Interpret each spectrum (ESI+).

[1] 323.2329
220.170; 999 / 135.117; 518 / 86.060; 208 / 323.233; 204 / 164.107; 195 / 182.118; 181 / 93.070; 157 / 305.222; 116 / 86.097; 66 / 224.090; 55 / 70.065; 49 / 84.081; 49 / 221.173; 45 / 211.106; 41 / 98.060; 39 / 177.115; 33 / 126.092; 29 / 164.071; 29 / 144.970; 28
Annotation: The ion is C18H31N2O3+. This ion alone may not settle the call. Confidence 0.90. Retention time: 2.2 min.
Peak assignments: 70.065 C4H8N+; 84.081 C5H10N+; 86.060 C4H8NO+; 86.097 C5H12N+; 93.070 C7H9+; 135.117 C10H15+; 164.107 C10H14NO+; 182.118 C10H16NO2+; 220.170 C14H22NO+; 305.222 C18H29N2O2+ (loss of H2O); 323.233 precursor

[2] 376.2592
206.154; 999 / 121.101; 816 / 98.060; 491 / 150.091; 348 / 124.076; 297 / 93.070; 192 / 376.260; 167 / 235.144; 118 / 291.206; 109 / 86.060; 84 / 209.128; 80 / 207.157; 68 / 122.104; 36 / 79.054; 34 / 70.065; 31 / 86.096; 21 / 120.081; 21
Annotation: Best ion formula, uncertain: C21H34N3O3+. This ion alone may not settle the call. Confidence 0.78. Retention time: 2.8 min.
Peak assignments: 86.060 C4H8NO+; 93.070 C7H9+; 98.060 C5H8NO+; 121.101 C9H13+; 124.076 C7H10NO+; 150.091 C9H12NO+; 206.154 C13H20NO+; 209.128 C11H17N2O2+; 235.144 C13H19N2O2+; 291.206 C17H27N2O2+ (loss of C4H7NO); 376.260 precursor

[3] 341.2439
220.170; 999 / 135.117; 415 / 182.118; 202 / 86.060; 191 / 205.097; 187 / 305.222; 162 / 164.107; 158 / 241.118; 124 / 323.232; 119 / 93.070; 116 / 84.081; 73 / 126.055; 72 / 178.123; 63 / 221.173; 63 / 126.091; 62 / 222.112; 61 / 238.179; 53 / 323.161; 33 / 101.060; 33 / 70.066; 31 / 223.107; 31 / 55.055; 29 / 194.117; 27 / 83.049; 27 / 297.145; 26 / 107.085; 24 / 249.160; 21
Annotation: The ion is C18H33N2O4+. Confidence 0.95. Retention time: 2.2 min.
Peak assignments: 84.081 C5H10N+; 86.060 C4H8NO+; 93.070 C7H9+; 126.055 C6H8NO2+; 126.091 C7H12NO+; 135.117 C10H15+; 164.107 C10H14NO+; 178.123 C11H16NO+; 182.118 C10H16NO2+; 220.170 C14H22NO+; 241.118 C11H17N2O4+; 305.222 C18H29N2O2+ (loss of 2 H2O); 323.232 C18H31N2O3+ (loss of H2O)

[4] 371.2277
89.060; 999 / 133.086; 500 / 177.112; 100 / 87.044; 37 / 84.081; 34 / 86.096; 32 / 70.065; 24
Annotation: C16H34O9, seen as [M+H]+; assigned to Octaethylene glycol, OCCOCCOCCOCCOCCOCCOCCOCCO. Likely class: Organooxygen compounds. Confidence 0.92. Retention time: 2.5 min.
Ranked candidates for C16H34O9 [M+H]+: 92% Octaethylene glycol, OCCOCCOCCOCCOCCOCCOCCOCCO; 8% other
Peak assignments: 89.060 C4H9O2+ (piece *CCOCCO); 133.086 C6H13O3+ (piece *CCOCCOCCO); 177.112 C8H17O4+ (piece *CCOCCOCCOCCO)

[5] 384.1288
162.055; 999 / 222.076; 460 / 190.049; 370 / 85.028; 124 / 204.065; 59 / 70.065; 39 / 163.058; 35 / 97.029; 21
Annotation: Best ion formula, uncertain: C17H22NO9+. Confidence 0.79. Retention time: 2.5 min.
Peak assignments: 85.028 C4H5O2+; 162.055 C9H8NO2+; 190.049 C10H8NO3+; 204.065 C11H10NO3+; 222.076 C11H12NO4+

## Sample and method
Organism or sample type: Mus musculus
Instrument: Q Exactive
Run details: treatment: BBS (control); material: stool; strain: C57BL/6N; sleep: sleep deprivation; method: C18 reverse phase, positive mode, Q Exactive; time: surgery; extract: methanol-water (1:1); latitude and longitude as deposited: 42.06 N, 87.67 W
Title: ONR Primary - Stool
